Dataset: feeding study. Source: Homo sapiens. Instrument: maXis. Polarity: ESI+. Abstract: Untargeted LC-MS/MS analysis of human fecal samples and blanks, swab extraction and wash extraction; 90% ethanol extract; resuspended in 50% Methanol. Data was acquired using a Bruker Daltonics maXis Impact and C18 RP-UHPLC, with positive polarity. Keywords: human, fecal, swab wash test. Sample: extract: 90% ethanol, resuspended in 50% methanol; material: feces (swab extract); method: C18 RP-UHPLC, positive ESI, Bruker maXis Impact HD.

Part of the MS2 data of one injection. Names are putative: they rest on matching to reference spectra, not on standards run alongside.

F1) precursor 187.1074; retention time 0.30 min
70.0658 72 C4H8N+ loss of C4H7NO3
82.0645 7 C5H8N+ loss of C3H7NO3
84.0805 42 C5H10N+ loss of C3H5NO3
97.0389 5 C4H5N2O+ loss of C4H10O2
98.9757 5
99.0535 5
100.0758 8 C5H10NO+ loss of C3H5NO2
108.0814 5 C7H10N+ loss of CH5NO3
110.0706 6
112.0750 7 C6H10NO+ loss of C2H5NO2
114.0521 7
115.0484 17
116.0711 100 C5H10NO2+ loss of C3H5NO
117.0751 6
126.0544 5 C6H8NO2+ loss of C2H7NO
126.0907 5 C7H12NO+ loss of CH3NO2
130.0498 5 C5H8NO3+ loss of C3H7N
130.0873 9 C6H12NO2+ loss of C2H3NO
138.0534 5
What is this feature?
C8H15N2O3+; most likely C8H14N2O3 as [M+H]+. No structure assigned. (p = 0.96).
Structure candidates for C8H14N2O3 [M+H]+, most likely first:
  0.43 Alanyl-proline, CC(N)C(=O)N1CCCC1C(=O)O
  0.57 other

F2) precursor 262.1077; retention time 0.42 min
84.0447 4 C4H6NO+ loss of C10H10O3
84.0820 4
86.0969 9
87.0320 3
93.0470 3
100.0225 4
109.0629 3
110.0718 10
120.0802 4
122.0713 8
128.1087 4
130.0879 4
144.0474 4
144.1418 6
148.0513 15
148.0852 5
167.0711 7 C9H11O3+ loss of C5H5NO
168.0825 17 C12H10N+ loss of C2H6O4
169.0867 13 C9H13O3+ loss of C5H3NO
170.0970 34 C12H12N+ loss of C2H4O4
176.0817 16
180.0806 56 C13H10N+ loss of CH6O4
181.0865 15
182.1165 6
196.0753 9 C13H10NO+ loss of CH6O3
197.0816 5 C10H13O4+ loss of C4H3N
198.0917 100 C13H12NO+ loss of CH2O2 + H2O
199.0950 12
200.1275 14
208.0758 5 C14H10NO+ loss of 3 H2O
216.1021 53 C13H14NO2+ loss of CH2O2
217.1081 5
226.0848 41 C14H12NO2+ loss of 2 H2O
227.0902 3
244.0989 16 C14H14NO3+ loss of H2O
262.1066 44 C14H16NO4+ (precursor)
Best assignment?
C14H16NO4+; most likely C14H15NO4 as [M+H]+. No structure assigned. (p = 0.95)

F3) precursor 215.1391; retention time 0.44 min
68.0466 2
70.0663 42 C4H8N+ loss of C6H11NO3
71.0667 3
72.0814 84 C4H10N+ loss of C6H9NO3
73.0868 2
79.0558 2
82.0546 2
84.0814 7 C5H10N+ loss of C5H9NO3
84.9581 2
95.0851 4
97.0284 2
97.0740 4
98.0610 3
109.0646 2
110.0693 1
112.0192 1
116.0706 100 C5H10NO2+ loss of C5H9NO
117.0759 2
120.0531 2
123.0769 3
125.0714 6 C6H9N2O+ loss of C4H10O2
126.0547 1
130.0882 4
134.0592 2
141.0656 2
151.0480 4
153.0879 2
167.0865 2
169.0627 4
186.0914 1
215.1415 2 C10H19N2O3+ (precursor)
What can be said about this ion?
C10H19N2O3+; most likely C10H18N2O3 as [M+H]+. No structure assigned. Class: Carboxylic acids and derivatives. (p = 0.96)

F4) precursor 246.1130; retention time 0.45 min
84.0447 4 C4H6NO+ loss of C10H10O2
109.0633 4
112.0861 3
120.0799 4 C8H10N+ loss of C6H6O3
127.0497 5
128.0515 4
140.1040 5
153.0662 3
158.0912 5
160.0749 3
165.0705 8 C13H9+ loss of CH7NO3
167.0723 20
168.0778 3
169.0902 5
170.0958 13 C12H12N+ loss of C2H4O3
174.0948 4
180.0821 37 C13H10N+ loss of CH6O3
181.0849 8
182.0965 100 C13H12N+ loss of CH2O2 + H2O
183.1020 9
184.0737 5
184.1325 4
186.1142 4
192.0809 3
196.0748 8 C13H10NO+ loss of CH6O2
197.0821 5
198.0911 21 C13H12NO+ loss of CH4O2
199.0983 4
200.1077 98 C13H14NO+ loss of CH2O2
201.1138 9
208.0772 4
209.0836 3
210.0903 12 C14H12NO+ loss of 2 H2O
226.0862 5
228.1024 34 C14H14NO2+ loss of H2O
246.1124 40 C14H16NO3+ (precursor)
What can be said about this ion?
The ion is C14H16NO3+. (p = 1.00)

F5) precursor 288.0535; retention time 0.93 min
97.0116 6 C5H5S+ loss of C6H9NO6
109.0279 33 C6H5O2+ loss of C5H9NO4S
121.0103 13 C7H5S+ loss of C4H9NO6
130.0852 8
136.0254 5 C3H6NO5+ loss of C8H8OS
144.1028 27
147.1168 8
149.0056 96 C8H5OS+ loss of C3H9NO5
150.0102 6
151.0006 5
151.0389 12 C8H7O3+ loss of C3H7NO3S
153.0022 8 C7H5O2S+ loss of C4H9NO4
155.0159 19 C7H7O2S+ loss of C4H7NO4
164.0162 6 C8H6NOS+ loss of C3H8O5
165.0009 18 C8H5O2S+ loss of C3H9NO4
165.0869 5
166.0063 8
174.0247 4
180.9962 100 C8H5O3S+ loss of C3H9NO3
181.0303 14
181.9971 14
183.0090 35
184.0159 8
191.0046 36
192.0099 7
193.0211 7
196.0750 7
197.0288 10 C9H9O3S+ loss of C2H5NO3
199.0685 5
206.0276 64 C10H8NO2S+ loss of CH6O4
207.0325 9
209.0246 15
224.0384 41 C10H10NO3S+ loss of CH2O2 + H2O
227.0696 10
252.0349 15 C11H10NO4S+ loss of 2 H2O
270.0458 9 C11H12NO5S+ loss of H2O
What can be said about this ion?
C11H14NO6S+; most likely C11H13NO6S as [M+H]+. No structure assigned. (p = 0.96)

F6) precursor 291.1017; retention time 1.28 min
72.0812 26 C4H10N+
84.0795 4 C5H10N+
88.0399 5 C3H6NO2+
98.0596 6 C5H8NO+ loss of C6H11NO4S
100.0222 78 C4H6NS+ loss of C7H13NO5
101.0249 9
102.0560 7 C4H8NO2+ loss of C7H11NO3S
118.0334 7 C4H8NOS+ loss of C7H11NO4
120.0807 6 C8H10N+ loss of C3H9NO5S
123.0495 5
123.0822 6
124.0800 5
128.0144 10
129.0684 4
130.0672 5 C6H12NS+ loss of C5H7NO5
132.0780 4
136.0783 4
144.0658 24 C6H10NO3+ loss of C5H9NO2S
146.0277 52 C5H8NO2S+ loss of C6H11NO3
148.0208 4 C8H6NS+ loss of C3H13NO5
158.0637 100 C7H12NOS+ loss of C4H7NO4
159.0665 10
166.0836 4
174.0636 5
179.1197 4 C10H15N2O+ loss of CH4O4S
186.0559 4 C11H8NO2+ loss of H11NO3S
199.0393 6 C4H11N2O5S+ loss of C7H8
199.0903 85 C9H15N2OS+ loss of C2H4O4
200.0526 9
200.0943 13
212.0702 4
228.0476 9
233.1135 5 C9H17N2O5+ loss of C2H2S
245.0954 38 C10H17N2O3S+ loss of CH2O2
247.1025 5
289.1250 12
Which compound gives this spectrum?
C11H19N2O5S+; most likely C11H18N2O5S as [M+H]+. No structure assigned. Class: Carboxylic acids and derivatives. (p = 0.92).
Structure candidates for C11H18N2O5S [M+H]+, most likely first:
  0.19 CC(C)C(NC(=O)C1CSCC(C(=O)O)N1)C(=O)O (in silico)
  0.81 other

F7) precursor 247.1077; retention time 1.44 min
84.0793 2
105.0689 2
110.0686 2
117.0564 2
118.0655 7 C8H8N+ loss of C5H7NO3
120.0807 5 C8H10N+ loss of C5H5NO3
123.0823 2
127.0552 2
128.0612 7
129.0694 29 C10H9+ loss of C3H6N2O3
130.0662 18 C9H8N+ loss of C4H7NO3
131.0757 3
132.0809 16 C9H10N+ loss of C4H5NO3
141.0692 2
143.0729 2
144.0808 15 C10H10N+ loss of C3H5NO3
146.0589 8 C9H8NO+ loss of C4H7NO2
154.0646 2
155.0717 6 C8H11O3+ loss of C5H4N2
156.0803 100 C11H10N+ loss of C2H5NO3
157.0845 13
158.0607 2
158.0958 4
160.0758 6 C10H10NO+ loss of C3H5NO2
167.0729 2
168.0810 7 C12H10N+ loss of CH5NO3
170.0602 14 C11H8NO+ loss of C2H7NO2
172.0795 2
174.0913 10 C11H12NO+ loss of C2H3NO2
175.0930 2
183.0710 3
183.0916 3
184.0765 9 C12H10NO+ loss of CH5NO2
188.0697 2
202.0869 2
212.0691 3
Annotation?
C13H15N2O3+; most likely C13H14N2O3 as [M+H]+. No structure assigned. (p = 0.98).
Structure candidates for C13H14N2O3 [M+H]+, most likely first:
  0.38 O=C(O)C1Cc2c([nH]c3ccccc23)C(CO)N1
  0.04 3-(2-acetyl-1H-indol-3-yl)-2-aminopropanoic acid, CC(=O)c1[nH]c2ccccc2c1CC(N)C(=O)O
  0.03 3-(3-acetylindol-3-yl)-2-aminopropanoic acid, CC(=O)C1(CC(N)C(=O)O)C=Nc2ccccc21
  0.55 other

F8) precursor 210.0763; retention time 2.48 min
79.0563 1
81.0710 1
91.0552 4
93.0589 2
94.0415 5
104.0503 16 C7H6N+ loss of C3H6O4
105.0333 1
107.0518 2
109.0646 8 C7H9O+ loss of C3H3NO3
119.0513 1
120.0430 1
121.0519 4
122.0360 19
123.0421 2
132.0444 2
133.0523 1
137.0596 100 C8H9O2+ loss of C2H3NO2
138.0634 8
140.9597 3
149.0472 7
164.0704 11 C9H10NO2+ loss of CH2O2
165.0752 3
176.9803 2
180.0806 6
183.1017 2
210.0767 3 C10H12NO4+ (precursor)
Identity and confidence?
The ion is C10H12NO4+. (p = 1.00)

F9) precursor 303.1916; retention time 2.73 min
72.0804 6 C4H10N+
86.0974 2
98.0957 22 C6H12N+
121.1028 2
123.0813 3
137.0929 2
143.1176 3
144.0648 3
144.1018 100 C7H14NO2+ loss of C7H13NO3
145.1047 3
158.1527 3
170.0583 2
175.0356 3
181.0244 2
181.0841 2
193.0760 2
What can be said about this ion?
C14H27N2O5+; most likely C14H26N2O5 as [M+H]+. No structure assigned. Class: Carboxylic acids and derivatives. (p = 0.96)

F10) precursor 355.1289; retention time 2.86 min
84.0460 8 C4H6NO+
86.0979 10 C5H12N+
116.0706 13 C5H10NO2+
130.0658 38 C9H8N+
131.0668 8
132.0450 38 C8H6NO+
133.0502 7
137.0602 27 C8H9O2+
146.0588 17
148.0768 11 C9H10NO+
149.0605 41 C9H9O2+
150.0587 7
151.0743 8 C9H11O2+
152.0710 21 C8H10NO2+
157.0751 30 C10H9N2+ loss of C9H10O5
158.0601 100 C10H8NO+ loss of C9H11NO4
159.0654 15
160.0795 13
161.0454 6 C6H9O5+ loss of C13H10N2
164.0703 21 C9H10NO2+ loss of C10H9NO3
166.0857 33 C9H12NO2+ loss of C10H7NO3
173.0703 11 C10H9N2O+ loss of C9H10O4
175.0873 88 C10H11N2O+ loss of C9H8O4
176.0705 72 C10H10NO2+ loss of C9H9NO3
178.0832 12
181.0812 6
185.0738 6
194.0812 21 C10H12NO3+ loss of C9H7NO2
210.0746 8 C10H12NO4+ loss of C9H7NO
222.0771 18 C11H12NO4+ loss of C8H7NO
277.0759 7
280.0979 9 C17H14NO3+ loss of C2H5NO2
282.1137 10 C17H16NO3+ loss of C2H3NO2
292.0960 19 C18H14NO3+ loss of CH5NO2
309.1241 17 C18H17N2O3+ loss of CH2O2
355.1275 37 C19H19N2O5+ (precursor)
Identity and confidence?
C19H19N2O5+; most likely C19H18N2O5 as [M+H]+. No structure assigned. (p = 0.90)

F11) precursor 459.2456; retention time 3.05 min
70.0665 6 C4H8N+
86.0972 22 C5H12N+
97.0273 3
101.0707 5 C4H9N2O+
102.0544 6 C4H8NO2+
116.0700 24 C5H10NO2+
120.0454 6 C7H6NO+
140.0711 13 C7H10NO2+
141.0659 4
157.1312 4
159.0748 5
167.0838 4
168.0679 6
174.0780 3
183.1096 4
185.0522 4
185.0898 12
187.0730 3
188.0392 7
188.0883 3
201.1233 3
203.0637 5
203.1030 100 C8H15N2O4+
204.0820 4
204.1056 10
205.1057 3
213.0853 3
226.0839 5
229.1548 7 C11H21N2O3+
231.0981 85 C9H15N2O5+
232.1019 5
265.1000 6
297.0994 4
315.1614 3
327.0718 3
345.0687 3
Which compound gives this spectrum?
C20H35N4O8+; most likely C20H34N4O8 as [M+H]+. No structure assigned. (p = 0.95).
Structure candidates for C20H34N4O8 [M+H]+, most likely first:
  0.06 CCC(C)C(NC(=O)C(CCC(=O)O)NC(=O)C(N)C(C)O)C(=O)N1CCCC1C(=O)O (in silico)
  0.06 CC(C)CC(NC(=O)C(CCC(=O)O)NC(=O)C(N)C(C)O)C(=O)N1CCCC1C(=O)O (in silico)
  0.88 other

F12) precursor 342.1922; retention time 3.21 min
79.0550 9 C6H7+
85.0285 100 C4H5O2+
86.0327 4
86.0972 9 C5H12N+
107.0855 66 C8H11+
108.0891 5
111.0479 5
111.0918 4
115.0536 5 C9H7+
116.0721 5 C5H10NO2+
117.0696 13 C9H9+
123.0813 5 C8H11O+
128.1046 5
135.0809 87 C9H11O+
136.0829 13
137.0754 5
139.0506 6
144.1014 17 C7H14NO2+ loss of C10H14O4
151.0750 5 C9H11O2+ loss of C8H17NO4
153.0908 39 C9H13O2+ loss of C8H15NO4
161.0359 5
163.0703 6
168.0663 5 C8H10NO3+ loss of C9H18O3
181.0827 6
186.1482 5 C10H20NO2+ loss of C7H8O4
195.1135 6
197.0810 5 C10H13O4+ loss of C7H15NO2
210.0879 6
225.1596 4
227.1025 6
237.1132 69 C13H17O4+ loss of C4H11NO2
238.1149 7
265.1075 28 C14H17O5+ loss of C3H11NO
283.1190 53 C14H19O6+ loss of C3H9N
284.1233 12
342.1926 89 C17H28NO6+ (precursor)
Which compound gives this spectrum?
Fragments are those of a acylcarnitine. Mass fits CAR 10:3;O2, C17H27NO6, as [M+H]+. Only the carbons, unsaturation and extra oxygens of the chain are known.

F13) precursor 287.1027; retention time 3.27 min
79.0569 2
84.0825 4
85.0292 2
86.0975 4
110.0720 2
123.0809 3
129.0714 2
130.0643 4
142.0665 3
147.1185 2
167.1037 2
168.0842 3
170.0621 6
171.0599 3
180.0819 4
183.0702 5
184.0751 3
196.0766 54 C13H10NO+ loss of C2H5NO3
197.0791 9
198.0914 29 C13H12NO+ loss of C2H3NO3
199.0985 4
208.0742 3
209.1243 2
211.0647 7
212.0706 100 C13H10NO2+ loss of C2H5NO2
213.0744 14
214.0798 3
224.0729 4 C14H10NO2+ loss of CH5NO2
225.0781 6
226.0865 79 C14H12NO2+ loss of CH3NO2
227.0904 16
228.0879 2
242.0792 2
244.0674 3
249.1659 4
267.1702 5
Identity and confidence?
The ion is C15H15N2O4+. (p = 0.91)

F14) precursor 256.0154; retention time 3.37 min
123.0002 1
123.0823 1
138.0098 1 C7H5ClN+ loss of C2H3ClN4
150.0107 1
151.0177 3
152.0159 2
153.0146 1
156.9621 4
158.9774 5
159.9708 1 C6H4Cl2N+ loss of C3H4N4
160.9727 3
165.0214 4 C8H6ClN2+ loss of CH2ClN3
166.0291 8
168.0265 2
171.9717 6 C7H4Cl2N+ loss of C2H4N4
172.9649 3
173.9689 2
174.9664 1
175.9840 2
179.0240 1
183.9717 4
184.9763 1
185.9839 3
186.9835 6 C7H5Cl2N2+ loss of C2H3N3
187.9864 2
188.9803 3
193.0392 1
210.9834 9
211.0937 1
211.9803 3
212.9797 5
213.9912 1
215.9933 1
220.0391 4 C9H7ClN5+ loss of HCl
229.0041 3 C8H7Cl2N4+ loss of HCN
256.0153 100 C9H8Cl2N5+ (precursor)
Annotation?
C9H7Cl2N5, [M+H]+: lamotrigine or an isomer (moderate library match). Nc1nnc(-c2cccc(Cl)c2Cl)c(N)n1

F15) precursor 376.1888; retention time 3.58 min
86.0968 6 C5H12N+
98.0968 10 C6H12N+
102.0546 3
110.0709 3
116.0699 3
120.0804 3
136.0790 2
144.1027 100 C7H14NO2+
145.1046 6
146.0594 4 C9H8NO+
159.0910 3
166.0861 2
170.0586 2
176.0815 7 C9H10N3O+
184.0415 3
184.0734 3
184.1352 2
188.0713 16 C11H10NO2+ loss of C8H16N2O3
189.0786 5
193.0835 3
197.1259 2
199.1104 3
203.0807 2
205.0994 2
209.0823 3
210.0885 5 C9H12N3O3+ loss of C10H14O2
215.1392 6 C10H19N2O3+ loss of C9H7NO2
218.0469 4 C11H8NO4+ loss of C8H18N2O
226.0853 3
229.1024 3
233.1681 3
235.1438 8 C13H19N2O2+ loss of C6H7NO3
271.0807 2
283.1647 5 C14H23N2O4+ loss of C5H3NO
336.1950 2
376.1922 5
Which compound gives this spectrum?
C19H26N3O5+; most likely C19H25N3O5 as [M+H]+. No structure assigned. (p = 0.94).
Structure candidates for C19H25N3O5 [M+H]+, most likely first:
  0.12 CCC(C)C(NCC(=O)O)C(=O)NC(Cc1c[nH]c2ccccc12)C(=O)O (in silico)
  0.88 other

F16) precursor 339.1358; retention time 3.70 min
137.0604 20 C8H9O2+
142.0652 3
144.0805 2
146.0613 2
159.0925 4
180.0819 5 C13H10N+ loss of C6H9NO4
188.0711 2
191.0733 2
194.0973 2
204.0831 3
205.0894 8
206.0965 17 C15H12N+ loss of C4H7NO4
207.1002 2
217.0885 3
220.0771 2
221.0821 2
222.0922 8 C15H12NO+ loss of C4H7NO3
223.0988 4
232.0777 5 C16H10NO+ loss of C3H9NO3
233.0849 14
234.0925 37 C16H12NO+ loss of C3H7NO3
235.0963 6
236.0718 6 C15H10NO2+ loss of C4H9NO2
237.0781 3
248.1087 25 C17H14NO+ loss of C2H5NO3
249.0787 2
249.1116 4
250.0873 11 C16H12NO2+ loss of C3H7NO2
251.0948 20
252.1021 20 C16H14NO2+ loss of C3H5NO2
253.1064 4
264.1032 34 C17H14NO2+ loss of C2H5NO2
265.1098 14
266.1188 100 C17H16NO2+ loss of C2H3NO2
267.1221 14
268.1257 3
What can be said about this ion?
The ion is C19H19N2O4+. (p = 1.00)

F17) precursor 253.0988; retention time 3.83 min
165.0705 1
167.0739 5
180.0819 100 C13H10N+ loss of C2H3NO2
181.0865 15
182.0974 26 C13H12N+ loss of C2HNO2
183.1014 3
186.9844 1
193.0885 1
208.0760 1
210.0929 17 C14H12NO+ loss of HNCO
211.0957 2
229.0056 2
Annotation?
The ion is C15H13N2O2+. (p = 1.00)

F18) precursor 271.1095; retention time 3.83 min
167.0739 4
180.0819 100 C13H10N+ loss of C2H5NO3
181.0862 16
182.0974 27 C13H12N+ loss of C2H3NO3
183.1006 3
196.0768 8
208.0766 2 C14H10NO+ loss of CH5NO2
210.0926 29 C14H12NO+ loss of CH3NO2
211.0959 4
224.0714 2
226.0879 3
236.0721 1 C15H10NO2+ loss of H2O + NH3
254.0825 1
What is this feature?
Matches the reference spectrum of 10,11-Dihydro-10,11-dihydroxycarbamazepine. Formula C15H14N2O3, ion [M+H]+, structure NC(=O)N1c2ccccc2C(O)C(O)c2ccccc21.
